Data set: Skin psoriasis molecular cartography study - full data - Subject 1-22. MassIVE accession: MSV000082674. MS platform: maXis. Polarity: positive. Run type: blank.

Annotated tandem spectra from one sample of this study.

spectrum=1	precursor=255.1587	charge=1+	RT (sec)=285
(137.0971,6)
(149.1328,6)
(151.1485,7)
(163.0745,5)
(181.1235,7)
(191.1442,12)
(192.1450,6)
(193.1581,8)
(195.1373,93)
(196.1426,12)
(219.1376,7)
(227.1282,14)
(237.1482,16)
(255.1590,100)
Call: Best ion formula, uncertain: C14H23O4+. (p = 0.83).
Peak assignments: 137.0971 = C9H13O+ (loss of C5H10O3); 149.1328 = C11H17+ (loss of C3H6O4); 151.1485 = C11H19+ (loss of C3H4O4); 181.1235 = C11H17O2+ (loss of C3H6O2); 191.1442 = C13H19O+ (loss of CH2O2 + H2O); 193.1581 = C13H21O+ (loss of CH2O3); 195.1373 = C12H19O2+ (loss of C2H4O2); 219.1376 = C14H19O2+ (loss of 2 H2O); 227.1282 = C12H19O4+ (loss of C2H4); 237.1482 = C14H21O3+ (loss of H2O); 255.1590 = C14H23O4+ (precursor)

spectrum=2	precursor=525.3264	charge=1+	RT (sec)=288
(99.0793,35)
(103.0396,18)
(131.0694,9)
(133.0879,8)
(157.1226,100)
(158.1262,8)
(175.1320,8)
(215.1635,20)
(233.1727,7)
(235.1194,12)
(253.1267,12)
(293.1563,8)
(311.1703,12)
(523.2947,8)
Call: Ion C25H49O11+, likely [M+H]+ of C25H48O11; structure open. (p = 0.95).
Peak assignments: 99.0793 = C6H11O+; 103.0396 = C4H7O3+; 131.0694 = C6H11O3+; 157.1226 = C9H17O2+; 175.1320 = C9H19O3+; 215.1635 = C12H23O3+; 233.1727 = C12H25O4+; 253.1267 = C10H21O7+; 311.1703 = C13H27O8+

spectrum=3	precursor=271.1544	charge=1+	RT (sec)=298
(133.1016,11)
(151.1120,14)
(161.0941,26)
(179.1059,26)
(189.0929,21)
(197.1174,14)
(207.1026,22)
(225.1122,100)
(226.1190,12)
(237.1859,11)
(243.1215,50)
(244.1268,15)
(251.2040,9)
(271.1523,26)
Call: Ion C14H23O5+, likely [M+H]+ of C14H22O5; structure open. (p = 0.91).
Peak assignments: 133.1016 = C10H13+ (loss of C4H10O5); 151.1120 = C10H15O+ (loss of C4H8O4); 179.1059 = C11H15O2+ (loss of C3H8O3); 197.1174 = C11H17O3+ (loss of C3H6O2); 207.1026 = C12H15O3+ (loss of C2H8O2); 225.1122 = C12H17O4+ (loss of C2H6O); 226.1190 = C12H18O4+•; 243.1215 = C12H19O5+ (loss of C2H4); 271.1523 = C14H23O5+ (precursor)

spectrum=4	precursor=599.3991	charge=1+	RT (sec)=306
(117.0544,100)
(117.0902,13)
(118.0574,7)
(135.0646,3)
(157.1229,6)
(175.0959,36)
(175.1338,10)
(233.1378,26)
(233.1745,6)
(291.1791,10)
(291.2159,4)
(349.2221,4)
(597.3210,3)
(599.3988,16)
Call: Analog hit: PPG (9) | CC(O)COC(C)COC(C)COC(C)COC(C)COC(C)COC(C)COC(C)COC(C)CO | [M+H]+ | delta +58.0055 | +C2H2O2. Formula C29H58O12, [M+H]+. Treat the relationship as a lead only.
Peak assignments: 117.0544 = C5H9O3+; 117.0902 = C6H13O2+; 175.0959 = C8H15O4+; 175.1338 = C9H19O3+; 233.1378 = C11H21O5+; 233.1745 = C12H25O4+; 291.1791 = C14H27O6+; 599.3988 = C29H59O12+ (precursor)

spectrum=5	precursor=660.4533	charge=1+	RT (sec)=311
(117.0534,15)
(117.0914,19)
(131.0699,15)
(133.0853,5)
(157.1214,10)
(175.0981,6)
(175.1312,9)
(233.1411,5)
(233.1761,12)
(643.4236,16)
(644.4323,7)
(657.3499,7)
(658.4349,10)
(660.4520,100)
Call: The ion is C31H66NO13+. (p = 0.93).
Peak assignments: 117.0534 = C5H9O3+; 117.0914 = C6H13O2+; 131.0699 = C6H11O3+; 133.0853 = C6H13O3+; 157.1214 = C9H17O2+; 175.0981 = C11H13NO+•; 233.1411 = C14H19NO2+•; 233.1761 = C12H25O4+; 643.4236 = C31H63O13+ (loss of NH3); 660.4520 = C31H66NO13+ (precursor)

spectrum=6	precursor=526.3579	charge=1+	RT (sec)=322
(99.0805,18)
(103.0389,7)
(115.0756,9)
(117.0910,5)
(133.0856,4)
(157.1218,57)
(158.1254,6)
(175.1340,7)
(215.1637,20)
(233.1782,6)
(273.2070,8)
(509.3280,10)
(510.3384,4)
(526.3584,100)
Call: Ion C25H52NO10+, likely [M+NH4]+ of C25H48O10; structure open. (p = 0.97).
Peak assignments: 99.0805 = C6H11O+; 103.0389 = C4H7O3+; 115.0756 = C6H11O2+; 117.0910 = C6H13O2+; 133.0856 = C6H13O3+; 157.1218 = C9H17O2+; 175.1340 = C9H19O3+; 215.1637 = C12H23O3+; 273.2070 = C15H29O4+; 509.3280 = C25H49O10+ (loss of NH3); 526.3584 = C25H52NO10+ (precursor)

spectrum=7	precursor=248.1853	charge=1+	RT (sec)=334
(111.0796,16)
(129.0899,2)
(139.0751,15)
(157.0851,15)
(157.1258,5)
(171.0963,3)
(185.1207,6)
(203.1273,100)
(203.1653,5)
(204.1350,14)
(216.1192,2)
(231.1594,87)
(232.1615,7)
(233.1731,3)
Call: The ion is C12H26NO4+. (p = 0.96).
Peak assignments: 111.0796 = C7H11O+ (loss of C5H15NO3); 203.1273 = C10H19O4+ (loss of C2H7N); 203.1653 = C11H23O3+ (loss of CH3NO); 231.1594 = C12H23O4+ (loss of NH3)

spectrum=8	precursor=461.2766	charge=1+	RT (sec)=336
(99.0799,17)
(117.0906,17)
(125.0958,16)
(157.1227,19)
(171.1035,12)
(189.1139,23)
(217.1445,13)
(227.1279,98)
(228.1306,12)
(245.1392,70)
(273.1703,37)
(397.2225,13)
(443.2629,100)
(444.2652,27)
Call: Ion C23H41O9+, likely [M+H]+ of C23H40O9; structure open. (p = 0.93).
Peak assignments: 99.0799 = C6H11O+; 117.0906 = C6H13O2+; 125.0958 = C8H13O+; 157.1227 = C9H17O2+; 217.1445 = C11H21O4+; 227.1279 = C12H19O4+; 245.1392 = C12H21O5+; 273.1703 = C14H25O5+ (loss of C9H16O4); 397.2225 = C21H33O7+ (loss of C2H8O2); 443.2629 = C23H39O8+ (loss of H2O)

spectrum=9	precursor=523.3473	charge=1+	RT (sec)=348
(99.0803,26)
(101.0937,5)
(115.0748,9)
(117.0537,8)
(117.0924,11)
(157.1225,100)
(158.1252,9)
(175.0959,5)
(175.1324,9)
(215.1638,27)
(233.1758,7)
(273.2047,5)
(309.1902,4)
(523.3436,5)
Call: Ion C26H51O10+, likely [M+H]+ of C26H50O10; structure open. (p = 0.91).
Peak assignments: 99.0803 = C6H11O+; 115.0748 = C6H11O2+; 117.0537 = C5H9O3+; 157.1225 = C9H17O2+; 175.0959 = C8H15O4+; 175.1324 = C9H19O3+; 215.1638 = C12H23O3+; 233.1758 = C12H25O4+; 273.2047 = C15H29O4+; 309.1902 = C14H29O7+; 523.3436 = C26H51O10+ (precursor)

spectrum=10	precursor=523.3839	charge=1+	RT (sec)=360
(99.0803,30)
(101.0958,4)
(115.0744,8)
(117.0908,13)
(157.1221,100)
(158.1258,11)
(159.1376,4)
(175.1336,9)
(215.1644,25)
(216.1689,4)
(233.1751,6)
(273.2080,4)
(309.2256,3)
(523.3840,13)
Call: The ion is C27H55O9+. Likely class: Organooxygen compounds. (p = 1.00).
Peak assignments: 99.0803 = C6H11O+; 115.0744 = C6H11O2+; 117.0908 = C6H13O2+; 157.1221 = C9H17O2+; 175.1336 = C9H19O3+; 215.1644 = C12H23O3+; 233.1751 = C12H25O4+; 523.3840 = C27H55O9+ (precursor)

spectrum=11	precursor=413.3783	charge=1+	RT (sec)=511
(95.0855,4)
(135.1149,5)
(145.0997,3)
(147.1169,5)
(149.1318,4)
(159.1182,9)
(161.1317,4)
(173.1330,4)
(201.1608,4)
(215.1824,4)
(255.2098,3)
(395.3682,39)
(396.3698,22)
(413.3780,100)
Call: The ion is C29H49O+. Likely class: Steroids and steroid derivatives. (p = 0.99).
Peak assignments: 95.0855 = C7H11+; 147.1169 = C11H15+; 149.1318 = C11H17+; 161.1317 = C12H17+; 173.1330 = C13H17+; 255.2098 = C19H27+ (loss of C10H22O); 395.3682 = C29H47+ (loss of H2O); 413.3780 = C29H49O+ (precursor)
